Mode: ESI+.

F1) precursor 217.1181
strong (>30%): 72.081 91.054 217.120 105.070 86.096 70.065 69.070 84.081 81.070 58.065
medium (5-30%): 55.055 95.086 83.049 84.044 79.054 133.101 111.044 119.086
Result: Composition C9H17N2O4+; not identified further. Retention time: 0.2 min.
Assigned peaks: m/z 217.120 C9H17N2O4+ precursor; m/z 111.044 C6H7O2+ (loss of C3H10N2O2); m/z 105.070 C8H9+ (loss of CH8N2O4); m/z 95.086 C7H11+ (loss of C2H6N2O4); m/z 91.054 C7H7+ (loss of C2H10N2O4); m/z 86.096 C5H12N+ (loss of C4H5NO4); m/z 84.081 C5H10N+ (loss of C4H7NO4); m/z 84.044 C4H6NO+ (loss of C5H11NO3); m/z 83.049 C5H7O+ (loss of C4H10N2O3); m/z 81.070 C6H9+ (loss of C3H8N2O4); m/z 79.054 C6H7+ (loss of C3H10N2O4); m/z 72.081 C4H10N+ (loss of C5H7NO4); m/z 70.065 C4H8N+ (loss of C5H9NO4); m/z 69.070 C5H9+ (loss of C4H8N2O4); m/z 58.065 C3H8N+ (loss of C6H9NO4); m/z 55.055 C4H7+ (loss of C5H10N2O4)

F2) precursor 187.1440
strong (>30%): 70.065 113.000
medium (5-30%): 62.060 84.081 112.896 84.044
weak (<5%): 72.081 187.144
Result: Composition C9H19N2O2+; not identified further. Retention time: 0.2 min.
Assigned peaks: m/z 187.144 C9H19N2O2+ precursor; m/z 84.081 C5H10N+ (loss of C4H9NO2); m/z 84.044 C4H6NO+ (loss of C5H13NO); m/z 70.065 C4H8N+ (loss of C5H11NO2); m/z 62.060 C2H8NO+ (loss of C7H11NO)

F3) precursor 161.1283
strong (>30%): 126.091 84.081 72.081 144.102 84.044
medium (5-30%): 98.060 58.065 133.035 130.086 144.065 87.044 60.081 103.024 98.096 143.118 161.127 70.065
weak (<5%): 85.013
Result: Composition C7H17N2O2+; not identified further. Retention time: 0.2 min.
Assigned peaks: m/z 161.127 C7H17N2O2+ precursor; m/z 144.102 C7H14NO2+ (loss of NH3); m/z 143.118 C7H15N2O+ (loss of H2O); m/z 130.086 C6H12NO2+ (loss of CH5N); m/z 126.091 C7H12NO+ (loss of H2O + NH3); m/z 98.096 C6H12N+ (loss of CH5NO2); m/z 98.060 C5H8NO+ (loss of C2H9NO); m/z 87.044 C4H7O2+ (loss of C3H10N2); m/z 84.081 C5H10N+ (loss of C2H7NO2); m/z 84.044 C4H6NO+ (loss of C3H11NO); m/z 72.081 C4H10N+ (loss of C3H7NO2); m/z 70.065 C4H8N+ (loss of C3H9NO2); m/z 60.081 C3H10N+ (loss of C4H7NO2); m/z 58.065 C3H8N+ (loss of C4H9NO2)

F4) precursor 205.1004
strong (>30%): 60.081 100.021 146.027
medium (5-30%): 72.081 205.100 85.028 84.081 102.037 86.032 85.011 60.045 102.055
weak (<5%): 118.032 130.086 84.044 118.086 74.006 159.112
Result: Ion formula probably C8H17N2O2S+. Likely class: Carboxylic acids and derivatives. Retention time: 0.4 min.
Chance of each structure for C8H17N2O2S [M]+: C[N+](C)(C)CC1NC(C(=O)O)CS1 (in silico), p=0.17; none of these, p=0.83
Assigned peaks: m/z 205.100 C8H17N2O2S+ precursor; m/z 146.027 C5H8NO2S+ (loss of C3H9N); m/z 130.086 C6H12NO2+ (loss of C2H5NS); m/z 118.032 C4H8NOS+ (loss of C4H9NO); m/z 102.055 C4H8NO2+ (loss of C4H9NS); m/z 102.037 C4H8NS+ (loss of C4H9NO2); m/z 100.021 C4H6NS+ (loss of C4H11NO2); m/z 85.028 C4H5O2+ (loss of C4H12N2S); m/z 85.011 C4H5S+ (loss of C4H12N2O2); m/z 84.081 C5H10N+ (loss of C3H7NO2S); m/z 84.044 C4H6NO+ (loss of C4H11NOS); m/z 72.081 C4H10N+ (loss of C4H7NO2S); m/z 60.081 C3H10N+ (loss of C5H7NO2S); m/z 60.045 C2H6NO+ (loss of C6H11NOS)

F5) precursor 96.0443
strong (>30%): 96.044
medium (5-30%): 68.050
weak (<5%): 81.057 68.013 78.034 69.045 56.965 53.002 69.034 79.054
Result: Composition C5H6NO+; not identified further. Retention time: 0.4 min.
Assigned peaks: m/z 96.044 C5H6NO+ precursor; m/z 78.034 C5H4N+ (loss of H2O); m/z 68.050 C4H6N+ (loss of CO); m/z 68.013 C3H2NO+ (loss of C2H4); m/z 53.002 C3HO+ (loss of C2H5N)

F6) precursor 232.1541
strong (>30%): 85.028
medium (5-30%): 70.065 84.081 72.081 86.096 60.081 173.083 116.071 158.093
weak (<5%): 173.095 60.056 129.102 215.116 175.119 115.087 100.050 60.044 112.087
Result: Composition C11H22NO4+; not identified further. Likely class: Fatty Acyls. Retention time: 0.6 min.
Assigned peaks: m/z 116.071 C5H10NO2+ (loss of C6H12O2); m/z 86.096 C5H12N+ (loss of C6H10O4); m/z 85.028 C4H5O2+ (loss of C7H17NO2); m/z 84.081 C5H10N+ (loss of C6H12O4); m/z 72.081 C4H10N+ (loss of C7H12O4); m/z 70.065 C4H8N+ (loss of C7H14O4); m/z 60.081 C3H10N+ (loss of C8H12O4)

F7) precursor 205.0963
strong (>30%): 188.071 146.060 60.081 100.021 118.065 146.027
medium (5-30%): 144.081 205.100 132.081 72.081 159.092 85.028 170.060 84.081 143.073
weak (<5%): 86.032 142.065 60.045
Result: Composition C11H13N2O2+; not identified further. May be an in-source fragment. Retention time: 0.6 min.
Assigned peaks: m/z 188.071 C11H10NO2+ (loss of NH3); m/z 170.060 C11H8NO+ (loss of H2O + NH3); m/z 159.092 C10H11N2+ (loss of CH2O2); m/z 146.060 C9H8NO+ (loss of C2H5NO); m/z 144.081 C10H10N+ (loss of CH3NO2); m/z 142.065 C10H8N+ (loss of CH5NO2); m/z 132.081 C9H10N+ (loss of C2H3NO2); m/z 118.065 C8H8N+ (loss of C3H5NO2); m/z 85.028 C4H5O2+ (loss of C7H8N2); m/z 84.081 C5H10N+ (loss of C6H3NO2)

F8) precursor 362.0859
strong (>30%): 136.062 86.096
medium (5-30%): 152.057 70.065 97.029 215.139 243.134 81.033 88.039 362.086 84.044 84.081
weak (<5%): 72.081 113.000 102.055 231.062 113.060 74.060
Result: Likely formula C11H16N5O7P ([M+H]+, ion C11H17N5O7P+). Retention time: 1.0 min.
Chance of each structure for C11H16N5O7P [M+H]+: COP(=O)(O)OCC1OC(n2cnc3c(N)ncnc32)C(O)C1O, p=0.47; COP(=O)(O)OC1C(CO)OC(n2cnc3c(N)ncnc32)C1O, p=0.03; none of these, p=0.50
Assigned peaks: m/z 362.086 C11H17N5O7P+ precursor; m/z 152.057 C5H6N5O+; m/z 136.062 C5H6N5+; m/z 113.000 CH6O4P+; m/z 102.055 C4H8NO2+; m/z 97.029 C5H5O2+; m/z 88.039 C3H6NO2+; m/z 86.096 C5H12N+; m/z 84.081 C5H10N+; m/z 84.044 C4H6NO+; m/z 81.033 C5H5O+; m/z 72.081 C4H10N+; m/z 70.065 C4H8N+

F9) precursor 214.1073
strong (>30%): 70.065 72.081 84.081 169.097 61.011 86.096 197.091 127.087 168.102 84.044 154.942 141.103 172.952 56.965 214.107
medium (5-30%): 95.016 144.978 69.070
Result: Composition C10H16NO4+; not identified further. This ion alone may not settle the call. Retention time: 1.5 min.
Assigned peaks: m/z 214.107 C10H16NO4+ precursor; m/z 168.102 C9H14NO2+ (loss of CH2O2); m/z 86.096 C5H12N+ (loss of C5H4O4); m/z 84.081 C5H10N+ (loss of C5H6O4); m/z 84.044 C4H6NO+ (loss of C6H10O3); m/z 72.081 C4H10N+ (loss of C6H6O4); m/z 70.065 C4H8N+ (loss of C6H8O4); m/z 69.070 C5H9+ (loss of C5H7NO4)

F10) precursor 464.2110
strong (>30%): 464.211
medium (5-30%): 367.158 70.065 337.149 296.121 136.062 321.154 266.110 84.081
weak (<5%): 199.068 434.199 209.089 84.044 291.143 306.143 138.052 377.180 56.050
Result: Likely formula C19H31N5O7 ([M+Na]+, ion C19H31N5NaO7+). Likely class: Polypeptides. Retention time: 1.5 min.
Chance of each structure for C19H31N5O7 [M+Na]+: CC(NC(=O)C1CCCN1C(=O)C(C)NC(=O)C(N)CO)C(=O)N1CCCC1C(=O)O (in silico), p=0.21; none of these, p=0.79
Assigned peaks: m/z 464.211 C19H31N5NaO7+ precursor; m/z 434.199 C18H29N5NaO6+ (loss of CH2O); m/z 367.158 C14H24N4NaO6+ (loss of C5H7NO); m/z 337.149 C13H22N4NaO5+ (loss of C6H9NO2); m/z 321.154 C13H22N4NaO4+ (loss of C6H9NO3); m/z 306.143 C13H21N3NaO4+ (loss of C6H10N2O3); m/z 296.121 C11H19N3NaO5+ (loss of C8H12N2O2); m/z 209.089 C8H14N2NaO3+; m/z 199.068 C6H12N2NaO4+; m/z 138.052 C5H9NNaO2+; m/z 136.062 C5H6N5+; m/z 84.081 C5H10N+; m/z 84.044 C4H6NO+; m/z 70.065 C4H8N+; m/z 56.050 C3H6N+

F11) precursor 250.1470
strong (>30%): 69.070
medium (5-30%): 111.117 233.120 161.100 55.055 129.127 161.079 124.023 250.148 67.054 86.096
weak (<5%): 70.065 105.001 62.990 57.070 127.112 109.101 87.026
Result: Composition C11H24NO3S+; not identified further. Likely class: Carboxylic acids and derivatives. Retention time: 2.4 min.
Assigned peaks: m/z 250.148 C11H24NO3S+ precursor; m/z 233.120 C11H21O3S+ (loss of NH3); m/z 161.100 C8H17OS+ (loss of C3H7NO2); m/z 129.127 C8H17O+ (loss of C3H7NO2S); m/z 111.117 C8H15+ (loss of C3H9NO3S); m/z 105.001 C3H5O2S+ (loss of C8H19NO); m/z 86.096 C5H12N+ (loss of C6H12O3S); m/z 70.065 C4H8N+ (loss of C7H16O3S); m/z 69.070 C5H9+ (loss of C6H15NO3S); m/z 67.054 C5H7+ (loss of C6H17NO3S); m/z 55.055 C4H7+ (loss of C7H17NO3S)

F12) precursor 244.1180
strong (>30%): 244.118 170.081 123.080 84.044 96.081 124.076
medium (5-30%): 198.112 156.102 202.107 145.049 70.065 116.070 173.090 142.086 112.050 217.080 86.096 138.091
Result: Ion formula probably C11H18NO5+. Retention time: 2.4 min.
Chance of each structure for C11H17NO5 [M+H]+: CC(C)C(NC(=O)CC=CCC(=O)O)C(=O)O (in silico), p=0.10; 2-(3-methylbut-2-enoylamino)hexanedioic acid, CC(C)=CC(=O)NC(CCCC(=O)O)C(=O)O, p=0.03; none of these, p=0.87
Assigned peaks: m/z 244.118 C11H18NO5+ precursor; m/z 202.107 C9H16NO4+ (loss of C2H2O); m/z 198.112 C10H16NO3+ (loss of CH2O2); m/z 170.081 C8H12NO3+ (loss of C3H6O2); m/z 156.102 C8H14NO2+ (loss of C3H4O3); m/z 145.049 C6H9O4+ (loss of C5H9NO); m/z 142.086 C7H12NO2+ (loss of C4H6O3); m/z 138.091 C8H12NO+ (loss of C3H6O4); m/z 124.076 C7H10NO+ (loss of C4H8O4); m/z 123.080 C8H11O+ (loss of C3H7NO4); m/z 116.070 C5H10NO2+ (loss of C6H8O3); m/z 96.081 C6H10N+ (loss of C5H8O5); m/z 86.096 C5H12N+ (loss of C6H6O5); m/z 84.044 C4H6NO+ (loss of C7H12O4); m/z 70.065 C4H8N+ (loss of C7H10O5)

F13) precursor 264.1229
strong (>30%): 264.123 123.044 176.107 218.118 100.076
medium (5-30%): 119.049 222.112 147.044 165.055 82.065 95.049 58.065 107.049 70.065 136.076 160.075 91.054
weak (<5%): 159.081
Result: Composition C14H18NO4+; not identified further. Likely class: Carboxylic acids and derivatives. Retention time: 2.4 min.
Assigned peaks: m/z 264.123 C14H18NO4+ precursor; m/z 222.112 C12H16NO3+ (loss of C2H2O); m/z 218.118 C13H16NO2+ (loss of CH2O2); m/z 176.107 C11H14NO+ (loss of C3H4O3); m/z 165.055 C9H9O3+ (loss of C5H9NO); m/z 160.075 C10H10NO+ (loss of C4H8O3); m/z 159.081 C11H11O+ (loss of C3H7NO3); m/z 147.044 C9H7O2+ (loss of C5H11NO2); m/z 136.076 C8H10NO+ (loss of C6H8O3); m/z 123.044 C7H7O2+ (loss of C7H11NO2); m/z 119.049 C8H7O+ (loss of C6H11NO3); m/z 107.049 C7H7O+ (loss of C7H11NO3); m/z 100.076 C5H10NO+ (loss of C9H8O3); m/z 95.049 C6H7O+ (loss of C8H11NO3); m/z 91.054 C7H7+ (loss of C7H11NO4); m/z 82.065 C5H8N+ (loss of C9H10O4); m/z 70.065 C4H8N+ (loss of C10H10O4); m/z 58.065 C3H8N+

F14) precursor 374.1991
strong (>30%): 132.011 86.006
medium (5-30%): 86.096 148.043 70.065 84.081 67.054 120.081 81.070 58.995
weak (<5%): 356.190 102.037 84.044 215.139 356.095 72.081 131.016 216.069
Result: Ion formula probably C18H32NO5S+. Retention time: 2.5 min.
Assigned peaks: m/z 148.043 C5H10NO2S+; m/z 132.011 C4H6NO2S+; m/z 120.081 C8H10N+; m/z 86.096 C5H12N+; m/z 86.006 C3H4NS+; m/z 84.081 C5H10N+; m/z 81.070 C6H9+; m/z 70.065 C4H8N+; m/z 67.054 C5H7+; m/z 58.995 C2H3S+

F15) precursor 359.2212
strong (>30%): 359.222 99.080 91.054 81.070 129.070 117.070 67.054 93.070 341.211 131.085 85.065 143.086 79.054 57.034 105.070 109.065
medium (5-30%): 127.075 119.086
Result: Composition C22H31O4+; not identified further. Retention time: 2.6 min.
Assigned peaks: m/z 359.222 C22H31O4+ precursor; m/z 341.211 C22H29O3+ (loss of H2O); m/z 143.086 C11H11+; m/z 131.085 C10H11+; m/z 129.070 C10H9+; m/z 127.075 C7H11O2+; m/z 119.086 C9H11+; m/z 117.070 C9H9+; m/z 109.065 C7H9O+; m/z 105.070 C8H9+; m/z 99.080 C6H11O+; m/z 93.070 C7H9+; m/z 91.054 C7H7+; m/z 85.065 C5H9O+; m/z 81.070 C6H9+; m/z 79.054 C6H7+; m/z 67.054 C5H7+; m/z 57.034 C3H5O+

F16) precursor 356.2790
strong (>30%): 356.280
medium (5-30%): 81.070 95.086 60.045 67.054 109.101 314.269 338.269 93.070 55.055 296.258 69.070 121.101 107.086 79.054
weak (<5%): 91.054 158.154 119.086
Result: Composition C20H38NO4+; not identified further. Retention time: 2.8 min.
Assigned peaks: m/z 356.280 C20H38NO4+ precursor; m/z 338.269 C20H36NO3+ (loss of H2O); m/z 314.269 C18H36NO3+ (loss of C2H2O); m/z 296.258 C18H34NO2+ (loss of C2H4O2); m/z 158.154 C9H20NO+ (loss of C11H18O3); m/z 121.101 C9H13+; m/z 119.086 C9H11+; m/z 109.101 C8H13+; m/z 107.086 C8H11+; m/z 95.086 C7H11+; m/z 93.070 C7H9+; m/z 91.054 C7H7+; m/z 81.070 C6H9+; m/z 79.054 C6H7+; m/z 69.070 C5H9+; m/z 67.054 C5H7+; m/z 60.045 C2H6NO+; m/z 55.055 C4H7+

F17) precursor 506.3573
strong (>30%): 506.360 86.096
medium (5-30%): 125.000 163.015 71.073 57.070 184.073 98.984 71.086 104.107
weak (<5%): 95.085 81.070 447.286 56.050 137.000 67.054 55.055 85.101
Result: Composition C26H53NO6P+; not identified further. Likely class: Glycerophospholipids. Retention time: 3.0 min.
Assigned peaks: m/z 506.360 C26H53NO6P+ precursor; m/z 447.286 C23H44O6P+ (loss of C3H9N); m/z 184.073 C5H15NO4P+; m/z 163.015 C5H8O4P+; m/z 125.000 C2H6O4P+; m/z 104.107 C5H14NO+; m/z 98.984 H4O4P+; m/z 95.085 C7H11+; m/z 86.096 C5H12N+; m/z 81.070 C6H9+; m/z 71.086 C5H11+; m/z 57.070 C4H9+; m/z 56.050 C3H6N+

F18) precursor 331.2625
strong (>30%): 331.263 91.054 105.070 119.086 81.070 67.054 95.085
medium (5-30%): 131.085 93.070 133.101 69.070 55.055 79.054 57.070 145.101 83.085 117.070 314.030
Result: Level 4: C22H35O2+. Retention time: 3.1 min.
Assigned peaks: m/z 331.263 C22H35O2+ precursor; m/z 145.101 C11H13+ (loss of C11H22O2); m/z 133.101 C10H13+ (loss of C12H22O2); m/z 131.085 C10H11+; m/z 119.086 C9H11+; m/z 117.070 C9H9+; m/z 105.070 C8H9+; m/z 95.085 C7H11+; m/z 93.070 C7H9+; m/z 91.054 C7H7+; m/z 83.085 C6H11+; m/z 81.070 C6H9+; m/z 79.054 C6H7+; m/z 69.070 C5H9+; m/z 67.054 C5H7+; m/z 57.070 C4H9+; m/z 55.055 C4H7+

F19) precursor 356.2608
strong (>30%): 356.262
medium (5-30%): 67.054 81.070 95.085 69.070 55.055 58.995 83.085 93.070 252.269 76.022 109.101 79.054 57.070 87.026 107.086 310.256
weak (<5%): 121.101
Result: Ion formula probably C20H38NO2S+. Retention time: 3.1 min.
Chance of each structure for C20H37NO2S [M+H]+: CCCCCCCCC=CCCCCCCC1NC(C(=O)O)CS1 (in silico), p=0.20; none of these, p=0.80
Assigned peaks: m/z 356.262 C20H38NO2S+ precursor; m/z 310.256 C19H36NS+ (loss of CH2O2); m/z 252.269 C17H34N+ (loss of C3H4O2S); m/z 121.101 C9H13+; m/z 109.101 C8H13+; m/z 107.086 C8H11+; m/z 95.085 C7H11+; m/z 93.070 C7H9+; m/z 87.026 C4H7S+; m/z 83.085 C6H11+; m/z 81.070 C6H9+; m/z 79.054 C6H7+; m/z 76.022 C2H6NS+; m/z 69.070 C5H9+; m/z 67.054 C5H7+; m/z 58.995 C2H3S+; m/z 57.070 C4H9+; m/z 55.055 C4H7+

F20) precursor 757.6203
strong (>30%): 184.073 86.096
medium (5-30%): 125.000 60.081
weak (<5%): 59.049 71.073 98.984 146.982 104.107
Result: Lipid SM 38:2;O2 (C43H85N2O6P, [M+H]+); chains and positions are not fixed. Retention time: 3.7 min.
Assigned peaks: m/z 184.073 C5H15NO4P+; m/z 125.000 C2H6O4P+; m/z 86.096 C5H12N+; m/z 60.081 C3H10N+

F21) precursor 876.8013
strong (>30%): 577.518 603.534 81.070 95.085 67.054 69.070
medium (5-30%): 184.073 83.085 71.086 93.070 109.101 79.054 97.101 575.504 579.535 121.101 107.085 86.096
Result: Level 3: TG 52:2 | C55H102O6 | [M+NH4]+. Retention time: 3.9 min.
Assigned peaks: m/z 603.534 C39H71O4+; m/z 579.535 C37H71O4+; m/z 577.518 C37H69O4+; m/z 575.504 C37H67O4+; m/z 121.101 C9H13+; m/z 109.101 C8H13+; m/z 107.085 C8H11+; m/z 97.101 C7H13+; m/z 95.085 C7H11+; m/z 93.070 C7H9+; m/z 83.085 C6H11+; m/z 81.070 C6H9+; m/z 79.054 C6H7+; m/z 71.086 C5H11+; m/z 69.070 C5H9+; m/z 67.054 C5H7+

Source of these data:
Organism: Mus musculus
MS platform: Q Exactive
Method: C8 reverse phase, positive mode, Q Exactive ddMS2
Distance from anus: 25 cm
Material: small intestine tissue
Treatment: uninfected control
Time: 12 days post infection
Setting: jejunum
Health: healthy
Study: Mice GIMap Small-Intestine Positive
